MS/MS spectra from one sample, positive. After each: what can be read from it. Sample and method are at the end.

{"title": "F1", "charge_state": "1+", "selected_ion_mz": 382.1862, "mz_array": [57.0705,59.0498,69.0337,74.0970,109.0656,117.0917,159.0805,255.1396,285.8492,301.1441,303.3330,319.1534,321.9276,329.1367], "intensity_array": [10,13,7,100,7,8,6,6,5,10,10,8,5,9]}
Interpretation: No confident match or formula. RT = 4.5 min

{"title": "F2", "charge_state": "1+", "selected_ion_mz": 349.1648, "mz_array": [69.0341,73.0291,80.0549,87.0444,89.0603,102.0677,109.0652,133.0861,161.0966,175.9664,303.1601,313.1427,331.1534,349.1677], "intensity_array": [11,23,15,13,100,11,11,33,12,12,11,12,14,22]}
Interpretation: Likely formula C19H24O6 ([M+H]+, ion C19H25O6+). Confidence 0.91. RT = 4.5 min.
Peak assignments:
349.1677 C19H25O6+ precursor
303.1601 C18H23O4+ loss of CH2O2
161.0966 C11H13O+
133.0861 C6H13O3+
109.0652 C7H9O+
89.0603 C4H9O2+
87.0444 C4H7O2+
73.0291 C3H5O2+
69.0341 C4H5O+

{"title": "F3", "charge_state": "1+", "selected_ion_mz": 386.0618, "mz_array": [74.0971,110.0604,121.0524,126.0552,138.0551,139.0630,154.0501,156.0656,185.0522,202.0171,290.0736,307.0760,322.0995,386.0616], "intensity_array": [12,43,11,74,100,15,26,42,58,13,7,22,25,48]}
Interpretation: Likely formula C15H13F2N3O5S ([M+H]+, ion C15H14F2N3O5S+). Class: Benzimidazoles. Confidence 0.95. RT = 4.5 min.
Possible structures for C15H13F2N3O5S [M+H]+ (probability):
COc1c(CS(=O)(=O)c2nc3ccc(OC(F)F)cc3[nH]2)[nH]ccc1=O (in silico), p=0.18
none of these, p=0.82
Peak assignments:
386.0616 C15H14F2N3O5S+ precursor
322.0995 C15H14F2N3O3+ loss of O2S
307.0760 C14H11F2N3O3+•
290.0736 C14H10F2N3O2+ loss of CH4O3S
202.0171 C7H8NO4S+
139.0630 C7H9NO2+•
138.0551 C7H8NO2+
126.0552 C6H8NO2+
121.0524 C7H7NO+•

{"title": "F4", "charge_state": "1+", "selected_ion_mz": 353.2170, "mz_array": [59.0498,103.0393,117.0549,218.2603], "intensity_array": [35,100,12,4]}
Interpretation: The ion is C16H33O8+. Confidence 0.99. RT = 4.6 min.
Peak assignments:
117.0549 C5H9O3+
103.0393 C4H7O3+
59.0498 C3H7O+

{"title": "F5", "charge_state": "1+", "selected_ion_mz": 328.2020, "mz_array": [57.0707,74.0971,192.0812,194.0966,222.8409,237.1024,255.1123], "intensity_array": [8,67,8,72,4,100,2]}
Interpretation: Unassigned. RT = 4.6 min

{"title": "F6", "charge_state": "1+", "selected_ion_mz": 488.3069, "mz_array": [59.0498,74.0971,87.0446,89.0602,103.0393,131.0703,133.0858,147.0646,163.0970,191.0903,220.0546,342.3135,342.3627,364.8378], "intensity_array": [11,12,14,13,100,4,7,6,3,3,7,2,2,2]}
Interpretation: Likely formula C21H42O11 ([M+NH4]+, ion C21H46NO11+). Class: Carboxylic acids and derivatives. Confidence 0.98. RT = 4.6 min.
Possible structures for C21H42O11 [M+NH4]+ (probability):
CC(C)(C)OC(=O)COCCOCCOCCOCCOCCOCCOCCOCO (in silico), p=0.15
CCOC(=O)COCCOCCOCCOCCOCCOCCOCCOCCOC, p=0.04
none of these, p=0.81
Peak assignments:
147.0646 C6H11O4+
133.0858 C6H13O3+
103.0393 C4H7O3+
89.0602 C4H9O2+
87.0446 C4H7O2+
59.0498 C3H7O+

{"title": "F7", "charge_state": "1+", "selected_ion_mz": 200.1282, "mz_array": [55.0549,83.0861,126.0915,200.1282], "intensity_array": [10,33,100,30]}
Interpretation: Likely formula C10H17NO3 ([M+H]+, ion C10H18NO3+). Confidence 0.96. RT = 4.6 min.
Peak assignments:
200.1282 C10H18NO3+ precursor
126.0915 C7H12NO+ loss of C3H6O2
83.0861 C6H11+
55.0549 C4H7+

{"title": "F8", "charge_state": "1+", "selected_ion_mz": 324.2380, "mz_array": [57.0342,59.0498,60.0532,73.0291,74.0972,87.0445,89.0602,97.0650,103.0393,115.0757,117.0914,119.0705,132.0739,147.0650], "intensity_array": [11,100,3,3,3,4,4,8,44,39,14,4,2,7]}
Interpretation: Likely formula C15H30O6 ([M+NH4]+, ion C15H34NO6+). Confidence 0.98. RT = 4.7 min.
Peak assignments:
147.0650 C6H11O4+
119.0705 C5H11O3+
117.0914 C6H13O2+
115.0757 C6H11O2+
103.0393 C4H7O3+
97.0650 C6H9O+
87.0445 C4H7O2+
59.0498 C3H7O+
57.0342 C3H5O+

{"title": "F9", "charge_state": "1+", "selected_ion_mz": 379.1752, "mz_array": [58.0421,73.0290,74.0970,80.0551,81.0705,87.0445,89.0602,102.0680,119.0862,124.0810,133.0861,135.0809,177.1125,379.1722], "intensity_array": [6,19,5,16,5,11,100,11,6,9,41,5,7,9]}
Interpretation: Likely formula C20H26O7 ([M+H]+, ion C20H27O7+). Confidence 0.86. RT = 4.7 min.
Peak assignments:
379.1722 C20H27O7+ precursor
177.1125 C8H17O4+
135.0809 C9H11O+
133.0861 C6H13O3+
119.0862 C9H11+
89.0602 C4H9O2+
87.0445 C4H7O2+
81.0705 C6H9+
73.0290 C3H5O2+

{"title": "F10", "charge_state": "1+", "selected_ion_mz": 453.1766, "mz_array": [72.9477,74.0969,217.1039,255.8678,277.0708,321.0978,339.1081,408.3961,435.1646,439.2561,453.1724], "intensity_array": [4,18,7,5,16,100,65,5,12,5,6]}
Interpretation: Not annotated. RT = 4.7 min

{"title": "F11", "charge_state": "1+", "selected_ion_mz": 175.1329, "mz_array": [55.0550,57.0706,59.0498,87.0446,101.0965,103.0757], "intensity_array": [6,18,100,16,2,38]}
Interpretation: The ion is C9H19O3+. Confidence 1.00. RT = 4.7 min.
Peak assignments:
103.0757 C5H11O2+ loss of C4H8O
87.0446 C4H7O2+ loss of C5H12O
59.0498 C3H7O+
57.0706 C4H9+
55.0550 C4H7+

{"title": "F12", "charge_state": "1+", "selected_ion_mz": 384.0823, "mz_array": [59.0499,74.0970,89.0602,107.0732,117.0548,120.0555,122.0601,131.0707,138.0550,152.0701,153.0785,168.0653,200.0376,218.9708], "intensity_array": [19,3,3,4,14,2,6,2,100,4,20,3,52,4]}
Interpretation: Pantoprazole, C16H15F2N3O4S, [M+H]+, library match (level 2). SMILES S(=O)(Cc1nccc(OC)c1OC)c1nc2ccc(OC(F)F)cc2[nH]1. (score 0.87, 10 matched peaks). RT = 4.7 min.
Peak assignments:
200.0376 C8H10NO3S+ from *S(=O)Cc1nccc(OC)c1OC
153.0785 C8H11NO2+•
152.0701 C8H10NO2+ from *Cc1nccc(OC)c1OC
138.0550 C7H8NO2+ from *c1nccc(OC)c1OC
122.0601 C7H8NO+

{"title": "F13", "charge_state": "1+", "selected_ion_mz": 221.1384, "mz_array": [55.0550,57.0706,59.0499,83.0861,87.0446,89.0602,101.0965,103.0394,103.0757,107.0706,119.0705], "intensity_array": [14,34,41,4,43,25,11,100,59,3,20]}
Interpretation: Likely formula C10H20O5 ([M+H]+, ion C10H21O5+). Confidence 0.96. RT = 4.7 min.
Possible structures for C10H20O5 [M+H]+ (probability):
2-[2-(2-butoxyethoxy)ethoxy]acetic acid, CCCCOCCOCCOCC(=O)O, p=0.34
none of these, p=0.66
Peak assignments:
119.0705 C5H11O3+
103.0757 C5H11O2+
103.0394 C4H7O3+
101.0965 C6H13O+
89.0602 C4H9O2+
87.0446 C4H7O2+
83.0861 C6H11+
59.0499 C3H7O+
57.0706 C4H9+
55.0550 C4H7+

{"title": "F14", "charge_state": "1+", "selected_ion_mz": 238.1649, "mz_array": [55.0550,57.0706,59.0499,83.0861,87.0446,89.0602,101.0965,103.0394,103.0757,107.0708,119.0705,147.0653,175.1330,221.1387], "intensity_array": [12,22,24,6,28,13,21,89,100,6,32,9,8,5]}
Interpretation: Likely formula C10H20O5 ([M+NH4]+, ion C10H24NO5+). Class: Carboxylic acids and derivatives. Confidence 0.93. RT = 4.7 min.
Possible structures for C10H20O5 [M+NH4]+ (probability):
2-[2-(2-butoxyethoxy)ethoxy]acetic acid, CCCCOCCOCCOCC(=O)O, p=0.42
none of these, p=0.58
Peak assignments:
221.1387 C10H21O5+ loss of NH3
175.1330 C9H19O3+ loss of CH5NO2
119.0705 C5H11O3+
107.0708 C4H11O3+
103.0757 C5H11O2+
103.0394 C4H7O3+
101.0965 C6H13O+
89.0602 C4H9O2+
87.0446 C4H7O2+
83.0861 C6H11+
59.0499 C3H7O+
57.0706 C4H9+
55.0550 C4H7+

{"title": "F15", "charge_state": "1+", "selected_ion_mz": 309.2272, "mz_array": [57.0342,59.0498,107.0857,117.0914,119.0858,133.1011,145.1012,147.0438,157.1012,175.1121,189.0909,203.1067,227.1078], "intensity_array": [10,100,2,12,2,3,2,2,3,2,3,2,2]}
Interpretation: Likely formula C15H32O6 ([M+H]+, ion C15H33O6+). Class: Organooxygen compounds. Confidence 0.95. RT = 4.8 min.
Possible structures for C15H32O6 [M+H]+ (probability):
PPG (5), CC(O)COC(C)COC(C)COC(C)COC(C)CO, p=0.28
CC(O)COCC(C)OC(C)COCC(C)OC(C)CO, p=0.08
CC(O)COC(C)COCC(C)OCC(C)OCC(C)O, p=0.04
OCCCOCCCOCCCOCCCOCCCO, p=0.03
none of these, p=0.57
Peak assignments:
117.0914 C6H13O2+
59.0498 C3H7O+
57.0342 C3H5O+

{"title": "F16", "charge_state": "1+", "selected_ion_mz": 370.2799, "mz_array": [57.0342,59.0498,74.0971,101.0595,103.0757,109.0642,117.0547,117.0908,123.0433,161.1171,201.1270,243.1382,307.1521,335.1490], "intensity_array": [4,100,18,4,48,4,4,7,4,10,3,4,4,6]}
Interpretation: Likely formula C17H36O7 ([M+NH4]+, ion C17H40NO7+). Class: Organooxygen compounds. Confidence 0.95. RT = 4.8 min.
Possible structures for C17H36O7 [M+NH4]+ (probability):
CC(O)COC(C)COC(C)COC(C)COC(C)COCCO (in silico), p=0.10
CC(CO)OCC(C)OCC(C)OCC(C)OCC(C)OCCO (in silico), p=0.03
none of these, p=0.87
Peak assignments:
161.1171 C8H17O3+
117.0908 C6H13O2+
103.0757 C5H11O2+
101.0595 C5H9O2+
59.0498 C3H7O+

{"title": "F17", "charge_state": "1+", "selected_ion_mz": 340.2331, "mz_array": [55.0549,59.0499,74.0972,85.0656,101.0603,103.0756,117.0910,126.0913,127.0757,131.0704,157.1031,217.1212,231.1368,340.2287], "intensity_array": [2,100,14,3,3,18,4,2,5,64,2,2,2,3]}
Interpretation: Likely formula C15H30O7 ([M+NH4]+, ion C15H34NO7+). Class: Organooxygen compounds. Confidence 0.97. RT = 4.8 min.
Possible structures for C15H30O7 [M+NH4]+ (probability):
CC(O)COC(C)COC(C)COC(C)COC(C)C(=O)O (in silico), p=0.17
none of these, p=0.83
Peak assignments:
131.0704 C6H11O3+
127.0757 C7H11O2+
117.0910 C6H13O2+
103.0756 C5H11O2+
59.0499 C3H7O+

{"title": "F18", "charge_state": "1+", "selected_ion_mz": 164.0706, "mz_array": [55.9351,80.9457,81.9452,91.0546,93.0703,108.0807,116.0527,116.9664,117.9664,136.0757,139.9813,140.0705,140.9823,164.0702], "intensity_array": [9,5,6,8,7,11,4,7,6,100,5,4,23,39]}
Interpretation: The ion is C9H10NO2+. Confidence 1.00. RT = 4.9 min.
Peak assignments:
164.0702 C9H10NO2+ precursor
136.0757 C8H10NO+ loss of CO
108.0807 C7H10N+ loss of C2O2
93.0703 C7H9+ loss of C2HNO2
91.0546 C7H7+ loss of C2H3NO2

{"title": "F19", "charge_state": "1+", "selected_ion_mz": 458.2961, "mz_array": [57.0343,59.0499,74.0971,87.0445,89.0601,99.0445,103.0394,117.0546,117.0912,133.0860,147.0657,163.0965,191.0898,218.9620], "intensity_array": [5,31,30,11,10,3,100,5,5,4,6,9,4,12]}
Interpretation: The ion is C20H44NO10+. Confidence 0.99. RT = 4.9 min.
Peak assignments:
163.0965 C7H15O4+
147.0657 C6H11O4+
133.0860 C6H13O3+
117.0912 C6H13O2+
117.0546 C5H9O3+
103.0394 C4H7O3+
89.0601 C4H9O2+
87.0445 C4H7O2+
59.0499 C3H7O+
57.0343 C3H5O+

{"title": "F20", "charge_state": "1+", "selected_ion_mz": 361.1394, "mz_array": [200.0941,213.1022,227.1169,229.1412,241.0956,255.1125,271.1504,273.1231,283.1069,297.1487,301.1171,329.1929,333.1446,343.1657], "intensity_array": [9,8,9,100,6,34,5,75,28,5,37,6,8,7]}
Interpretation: Unknown. RT = 4.9 min

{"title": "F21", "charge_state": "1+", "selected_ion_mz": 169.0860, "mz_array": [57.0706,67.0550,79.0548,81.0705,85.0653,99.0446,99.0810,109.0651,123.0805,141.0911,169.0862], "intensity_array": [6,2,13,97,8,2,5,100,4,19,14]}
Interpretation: The ion is C9H13O3+. Possibly formed in the source. Confidence 1.00. RT = 4.9 min.
Peak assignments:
169.0862 C9H13O3+ precursor
141.0911 C8H13O2+ loss of CO
123.0805 C8H11O+ loss of CH2O2
109.0651 C7H9O+ loss of C2H4O2
99.0810 C6H11O+ loss of C3H2O2
85.0653 C5H9O+ loss of C4H4O2
81.0705 C6H9+ loss of C3H4O3
79.0548 C6H7+ loss of C3H6O3
57.0706 C4H9+

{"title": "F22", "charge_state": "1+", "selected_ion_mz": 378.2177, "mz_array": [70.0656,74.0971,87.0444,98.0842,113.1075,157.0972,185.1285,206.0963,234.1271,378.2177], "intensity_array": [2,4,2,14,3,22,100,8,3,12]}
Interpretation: Likely formula C23H27N3O2 ([M+H]+, ion C23H28N3O2+). Class: Benzazepines. Confidence 1.00. RT = 4.9 min.
Possible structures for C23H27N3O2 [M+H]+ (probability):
O=C(O)CN1CCN(CCCN2c3ccccc3C=Cc3ccccc32)CC1 (in silico), p=0.22
none of these, p=0.78
Peak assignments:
378.2177 C23H28N3O2+ precursor
206.0963 C15H12N+
185.1285 C9H17N2O2+
157.0972 C7H13N2O2+

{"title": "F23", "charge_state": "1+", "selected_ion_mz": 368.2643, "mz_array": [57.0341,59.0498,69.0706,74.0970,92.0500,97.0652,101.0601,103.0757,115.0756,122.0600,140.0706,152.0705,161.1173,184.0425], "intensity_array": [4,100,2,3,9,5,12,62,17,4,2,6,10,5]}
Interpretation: Likely formula C17H34O7 ([M+NH4]+, ion C17H38NO7+). Confidence 0.96. RT = 5.0 min.
Peak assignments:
161.1173 C8H17O3+
152.0705 C8H10NO2+
115.0756 C6H11O2+
103.0757 C5H11O2+
101.0601 C5H9O2+
97.0652 C6H9O+
59.0498 C3H7O+
57.0341 C3H5O+

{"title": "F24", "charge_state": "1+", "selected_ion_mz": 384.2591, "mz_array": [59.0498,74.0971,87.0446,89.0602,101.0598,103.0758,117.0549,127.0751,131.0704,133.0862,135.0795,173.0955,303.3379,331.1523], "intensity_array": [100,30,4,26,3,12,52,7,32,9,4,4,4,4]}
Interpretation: The ion is C17H38NO8+. Confidence 0.91. RT = 5.0 min.
Peak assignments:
133.0862 C6H13O3+
131.0704 C6H11O3+
127.0751 C7H11O2+
117.0549 C5H9O3+
103.0758 C5H11O2+
89.0602 C4H9O2+
59.0498 C3H7O+

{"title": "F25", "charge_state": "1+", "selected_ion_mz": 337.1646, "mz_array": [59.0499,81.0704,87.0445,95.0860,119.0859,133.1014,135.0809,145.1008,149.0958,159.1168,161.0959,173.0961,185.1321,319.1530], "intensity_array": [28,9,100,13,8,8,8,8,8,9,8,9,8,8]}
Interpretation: Likely formula C18H24O6 ([M+H]+, ion C18H25O6+). Confidence 0.84. RT = 5.0 min.
Peak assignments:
185.1321 C14H17+
173.0961 C12H13O+
161.0959 C11H13O+
159.1168 C12H15+
149.0958 C10H13O+
145.1008 C11H13+
135.0809 C9H11O+
133.1014 C10H13+
119.0859 C9H11+
95.0860 C7H11+
87.0445 C4H7O2+
81.0704 C6H9+
59.0499 C3H7O+

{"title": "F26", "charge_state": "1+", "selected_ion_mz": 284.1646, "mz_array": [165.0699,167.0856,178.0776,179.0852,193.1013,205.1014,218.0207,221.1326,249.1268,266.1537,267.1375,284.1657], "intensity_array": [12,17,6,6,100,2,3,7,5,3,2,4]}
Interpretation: The ion is C18H22NO2+. Confidence 1.00. RT = 5.0 min.
Peak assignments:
284.1657 C18H22NO2+ precursor
249.1268 C18H17O+ loss of H2O + NH3
221.1326 C17H17+ loss of CH5NO2
193.1013 C15H13+ loss of C3H9NO2
179.0852 C14H11+
167.0856 C13H11+
165.0699 C13H9+

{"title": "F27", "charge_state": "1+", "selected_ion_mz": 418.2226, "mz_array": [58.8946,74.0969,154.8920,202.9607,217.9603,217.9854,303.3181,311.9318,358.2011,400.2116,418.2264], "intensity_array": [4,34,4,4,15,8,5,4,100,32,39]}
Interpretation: The ion is C23H32NO6+. Confidence 1.00. RT = 5.0 min.
Peak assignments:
418.2264 C23H32NO6+ precursor
400.2116 C23H30NO5+ loss of H2O
358.2011 C21H28NO4+ loss of C2H4O2
74.0969 C4H12N+

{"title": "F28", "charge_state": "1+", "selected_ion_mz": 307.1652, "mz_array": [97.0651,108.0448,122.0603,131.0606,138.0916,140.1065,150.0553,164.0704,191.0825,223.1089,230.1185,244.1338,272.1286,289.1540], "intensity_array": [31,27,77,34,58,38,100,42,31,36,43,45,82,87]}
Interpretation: The ion is C16H23N2O4+. Confidence 0.98. RT = 5.0 min.
Peak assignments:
272.1286 C16H18NO3+ loss of H2O + NH3
244.1338 C15H18NO2+ loss of CH5NO2
230.1185 C14H16NO2+ loss of C2H7NO2
223.1089 C11H15N2O3+ loss of C5H8O
191.0825 C10H11N2O2+
164.0704 C9H10NO2+
150.0553 C8H8NO2+
140.1065 C8H14NO+
138.0916 C8H12NO+
131.0606 C8H7N2+
122.0603 C7H8NO+
108.0448 C6H6NO+
97.0651 C6H9O+

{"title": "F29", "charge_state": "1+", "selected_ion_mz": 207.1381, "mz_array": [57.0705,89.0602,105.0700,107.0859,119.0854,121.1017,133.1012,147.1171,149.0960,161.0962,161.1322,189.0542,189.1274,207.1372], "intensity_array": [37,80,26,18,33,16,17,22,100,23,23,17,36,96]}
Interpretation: The ion is C13H19O2+. Confidence 1.00. RT = 5.0 min.
Possible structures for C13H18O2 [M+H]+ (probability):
3,5,5-trimethyl-4-[(E)-3-oxobut-1-enyl]cyclohex-3-en-1-one, CC(=O)C=CC1=C(C)CC(=O)CC1(C)C, p=0.06
4-Oxo-b-ionone, CC(=O)C=CC1=C(C)C(=O)CCC1(C)C, p=0.04
none of these, p=0.90
Peak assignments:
207.1372 C13H19O2+ precursor
189.1274 C13H17O+ loss of H2O
161.1322 C12H17+ loss of CH2O2
161.0962 C11H13O+ loss of C2H6O
149.0960 C10H13O+ loss of C3H6O
147.1171 C11H15+ loss of C2H4O2
133.1012 C10H13+ loss of C3H6O2
121.1017 C9H13+ loss of C4H6O2
119.0854 C9H11+ loss of C4H8O2
107.0859 C8H11+
105.0700 C8H9+
57.0705 C4H9+

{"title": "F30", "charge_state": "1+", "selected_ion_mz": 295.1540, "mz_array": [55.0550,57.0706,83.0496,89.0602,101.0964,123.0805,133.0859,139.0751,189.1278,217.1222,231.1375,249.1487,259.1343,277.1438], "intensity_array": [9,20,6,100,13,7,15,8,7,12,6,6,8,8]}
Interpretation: Likely formula C16H22O5 ([M+H]+, ion C16H23O5+). Confidence 0.97. RT = 5.0 min.
Peak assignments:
277.1438 C16H21O4+ loss of H2O
249.1487 C15H21O3+ loss of CH2O2
231.1375 C15H19O2+ loss of CH2O2 + H2O
217.1222 C14H17O2+ loss of C2H6O3
189.1278 C13H17O+
139.0751 C8H11O2+
133.0859 C6H13O3+
123.0805 C8H11O+
101.0964 C6H13O+
89.0602 C4H9O2+
83.0496 C5H7O+
57.0706 C4H9+
55.0550 C4H7+

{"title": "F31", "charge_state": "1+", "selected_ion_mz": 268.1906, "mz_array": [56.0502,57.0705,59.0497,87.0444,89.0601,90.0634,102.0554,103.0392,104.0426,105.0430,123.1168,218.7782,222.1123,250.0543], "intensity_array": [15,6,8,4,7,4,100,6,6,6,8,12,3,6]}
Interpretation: The ion is C15H26NO3+. Class: Carboxylic acids and derivatives. Confidence 1.00. RT = 5.1 min.
Peak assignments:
123.1168 C9H15+
103.0392 C4H7O3+
102.0554 C4H8NO2+
87.0444 C4H7O2+
59.0497 C3H7O+
57.0705 C4H9+
56.0502 C3H6N+

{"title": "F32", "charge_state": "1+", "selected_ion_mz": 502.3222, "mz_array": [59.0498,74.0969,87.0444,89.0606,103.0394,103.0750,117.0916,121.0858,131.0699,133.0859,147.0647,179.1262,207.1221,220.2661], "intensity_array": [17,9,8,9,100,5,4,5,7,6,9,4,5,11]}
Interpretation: Likely formula C22H44O11 ([M+NH4]+, ion C22H48NO11+). Confidence 0.96. RT = 5.1 min.
Possible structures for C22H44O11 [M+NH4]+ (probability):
CC(C)(C)OC(=O)COCCOCCOCCOCCOCCOCCOCCOCCO, p=0.34
COCCOCCOCCOCCOCCOCCOCCOCCOCC(=O)OC(C)C (in silico), p=0.06
none of these, p=0.60
Peak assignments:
207.1221 C9H19O5+
147.0647 C6H11O4+
133.0859 C6H13O3+
131.0699 C6H11O3+
121.0858 C5H13O3+
117.0916 C6H13O2+
103.0750 C5H11O2+
103.0394 C4H7O3+
89.0606 C4H9O2+
87.0444 C4H7O2+
59.0498 C3H7O+

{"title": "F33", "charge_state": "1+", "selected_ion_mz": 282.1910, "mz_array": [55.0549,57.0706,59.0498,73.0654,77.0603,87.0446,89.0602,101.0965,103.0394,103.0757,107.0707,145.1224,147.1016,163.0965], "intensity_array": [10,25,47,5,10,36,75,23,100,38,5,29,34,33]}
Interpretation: Likely formula C12H24O6 ([M+NH4]+, ion C12H28NO6+). Class: Carboxylic acids and derivatives. Confidence 0.99. RT = 5.1 min.
Possible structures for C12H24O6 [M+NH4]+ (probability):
2-[2-[2-(2-butoxyethoxy)ethoxy]ethoxy]acetic acid, CCCCOCCOCCOCCOCC(=O)O, p=0.10
none of these, p=0.90
Peak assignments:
163.0965 C7H15O4+
147.1016 C7H15O3+
145.1224 C8H17O2+
107.0707 C4H11O3+
103.0757 C5H11O2+
103.0394 C4H7O3+
101.0965 C6H13O+
89.0602 C4H9O2+
87.0446 C4H7O2+
77.0603 C3H9O2+
73.0654 C4H9O+
59.0498 C3H7O+
57.0706 C4H9+
55.0549 C4H7+

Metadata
Source given for the study: environmental samples
MS platform: Q Exactive HF
Preparation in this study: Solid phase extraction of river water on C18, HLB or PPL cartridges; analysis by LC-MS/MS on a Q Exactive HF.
Sample: material: river water dissolved organic matter; extract: HLB solid phase extraction
Title: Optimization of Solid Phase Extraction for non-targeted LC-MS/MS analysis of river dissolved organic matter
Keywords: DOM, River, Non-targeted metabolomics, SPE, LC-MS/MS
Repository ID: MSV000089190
